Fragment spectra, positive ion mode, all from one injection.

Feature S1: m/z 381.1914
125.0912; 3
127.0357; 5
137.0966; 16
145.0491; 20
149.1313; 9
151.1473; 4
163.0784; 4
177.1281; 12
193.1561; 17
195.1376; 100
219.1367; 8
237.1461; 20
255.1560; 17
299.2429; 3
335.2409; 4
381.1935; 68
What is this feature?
Not annotated. tR 18.7 min.

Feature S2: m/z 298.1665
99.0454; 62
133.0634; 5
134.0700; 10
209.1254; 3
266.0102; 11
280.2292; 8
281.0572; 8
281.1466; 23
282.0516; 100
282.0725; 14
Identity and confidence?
Unassigned. tR 18.7 min.

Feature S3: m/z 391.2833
149.0227; 4
319.2409; 6 [C24H31+ (H8O4 lost)]
337.2510; 39 [C24H33O+ (3 H2O lost)]
355.2624; 100 [C24H35O2+ (2 H2O lost)]
373.2751; 31 [C24H37O3+ (H2O lost)]
What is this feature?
Ion formula C24H39O4+; adduct and structure open. tR 18.8 min.

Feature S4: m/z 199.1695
69.0716; 24
71.0499; 6 [C4H7O+]
111.1180; 100 [C8H15+ (C4H8O2 lost)]
171.0788; 3
199.1692; 57 [C12H23O2+ (precursor)]
Identity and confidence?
Ion formula C12H23O2+; adduct and structure open. tR 19.0 min.

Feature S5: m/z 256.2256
83.0865; 3 [C6H11+]
95.0861; 5 [C7H11+]
97.1014; 3 [C7H13+]
109.1018; 5 [C8H13+]
111.1184; 3
119.0864; 4 [C9H11+]
121.0977; 4
123.1163; 6 [C9H15+]
125.0977; 3
133.1002; 3 [C10H13+]
139.1114; 4 [C9H15O+]
147.1201; 4
151.1133; 4
161.1329; 5 [C12H17+ (C3H13NO2 lost)]
165.1261; 4
179.1770; 3
203.1790; 31 [C15H23+ (2 H2O + NH3 lost)]
221.1905; 31 [C15H25O+ (H2O + NH3 lost)]
238.2171; 3 [C15H28NO+ (H2O lost)]
239.1594; 4
239.2025; 17 [C15H27O2+ (NH3 lost)]
256.2263; 100 [C15H30NO2+ (precursor)]
Annotation?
Ion formula C15H30NO2+; adduct and structure open. tR 19.2 min.

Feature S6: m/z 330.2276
98.9855; 14
151.1403; 6
155.1057; 8 [C9H15O2+]
175.9906; 7
176.9877; 9
177.9975; 6
183.0678; 5
193.1224; 10
221.1154; 25
225.1132; 9
231.2092; 8
239.1298; 39
249.1845; 14 [C16H25O2+ (CH7NO3 lost)]
254.0059; 6
267.1941; 66 [C16H27O3+ (CH5NO2 lost)]
277.2062; 9
277.2189; 13
294.2005; 4
295.1910; 100 [C17H27O4+ (H2O + NH3 lost)]
295.2332; 7
312.1465; 8
313.2307; 9
Identity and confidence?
C17H32NO5+; most likely C17H28O5 as [M+NH4]+. No structure assigned. tR 19.3 min.

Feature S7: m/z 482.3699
57.0368; 31
59.0541; 5
99.0798; 30 [C6H11O+]
115.0742; 11 [C6H11O2+]
117.0857; 4
157.1215; 100 [C9H17O2+]
157.1432; 8
175.1344; 12 [C9H19O3+]
215.1626; 39
248.0654; 3
251.1839; 6 [C12H27O5+]
273.2192; 13
291.2146; 3
464.2101; 8
465.3133; 7
465.3423; 45 [C24H49O8+ (NH3 lost)]
465.3686; 10
Best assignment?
C24H52NO8+; most likely C24H48O8 as [M+NH4]+. No structure assigned. Likely class: Organooxygen compounds. tR 19.4 min.
Ranked candidates for C24H48O8 [M+NH4]+: C=CCOCC(C)OCC(C)OCC(C)OCC(C)OCC(C)OCC(C)OCC(C)O (in silico): 0.17; C=CCOC(C)COC(C)COC(C)COC(C)COC(C)COC(C)COC(C)CO (in silico): 0.03; other: 0.80

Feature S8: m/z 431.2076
133.0642; 100 [C9H9O+]
151.0703; 6
151.0810; 4
217.1322; 3
279.1274; 26
297.1261; 10 [C22H17O+]
346.1983; 3
413.0784; 4
Best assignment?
Ion formula C24H31O7+; adduct and structure open. This ion alone may not settle the call. tR 19.4 min.

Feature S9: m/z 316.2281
211.1398; 12
216.1225; 12
253.1974; 54 [C19H25+ (CH5NO2 lost)]
275.0796; 5
275.1638; 9
281.1759; 5
298.3053; 7
299.2006; 100 [C20H27O2+ (NH3 lost)]
306.3144; 7
Annotation?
Ion formula C20H30NO2+; adduct and structure open. tR 19.9 min.

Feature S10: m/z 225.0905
165.0702; 13 [C13H9+ (C2H4O2 lost)]
197.0967; 68 [C14H13O+ (CO lost)]
225.0925; 100 [C15H13O2+ (precursor)]
What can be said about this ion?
Ion formula C15H13O2+; adduct and structure open. tR 20.0 min.
Ranked candidates for C15H14O3 [M+H-H2O]+: methyl 2-hydroxy-2,2-diphenylacetate, COC(=O)C(O)(c1ccccc1)c1ccccc1: 0.49; other: 0.51

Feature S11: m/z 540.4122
57.0352; 22
59.0514; 6
99.0805; 38 [C6H11O+]
101.0975; 12 [C6H13O+]
115.0706; 5
115.0825; 4
117.0903; 11 [C6H13O2+]
157.1217; 100 [C9H17O2+]
175.1288; 11
175.1458; 4
215.1615; 33
233.1791; 5
262.0764; 4
262.1004; 5
301.1405; 7
302.1452; 13 [C10H24NO9+]
523.3494; 4
523.3859; 27 [C27H55O9+ (NH3 lost)]
523.4086; 4
540.4050; 23
Annotation?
C27H58NO9+; most likely C27H54O9 as [M+NH4]+. No structure assigned. Likely class: Organooxygen compounds. tR 20.1 min.
Ranked candidates for C27H54O9 [M+NH4]+: C=CCOCC(C)OCC(C)OCC(C)OCC(C)OCC(C)OCC(C)OCC(C)OCC(C)O (in silico): 0.14; C=CCOC(C)COC(C)COC(C)COC(C)COC(C)COC(C)COC(C)COC(C)CO (in silico): 0.09; other: 0.77

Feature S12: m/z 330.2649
123.1154; 6
171.1008; 8 [C9H15O3+]
175.1508; 5
183.9133; 6
185.1207; 6
188.0084; 6
195.1404; 9
210.9380; 5
237.9239; 10
249.2224; 7 [C17H29O+ (CH7NO3 lost)]
259.2049; 5 [C18H27O+ (H9NO3 lost)]
272.2731; 16
274.1679; 5
277.2142; 58
283.9944; 9
284.0211; 6
284.1996; 28
295.2267; 100 [C18H31O3+ (H2O + NH3 lost)]
295.2563; 6
312.2058; 5
313.2087; 7
330.2618; 10 [C18H36NO4+ (precursor)]
Identity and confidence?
Ion formula C18H36NO4+; adduct and structure open. tR 20.2 min.

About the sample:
Source: Aspergillus sydowii
Mass spectrometer: TripleTOF 5600
Sample: time: 4 days; strain: EXF-12860; treatment: 1 M NaCl (optimal); material: culture supernatant; method: TripleTOF 5600+ positive, Phenyl-Hexyl nanoLC
Title: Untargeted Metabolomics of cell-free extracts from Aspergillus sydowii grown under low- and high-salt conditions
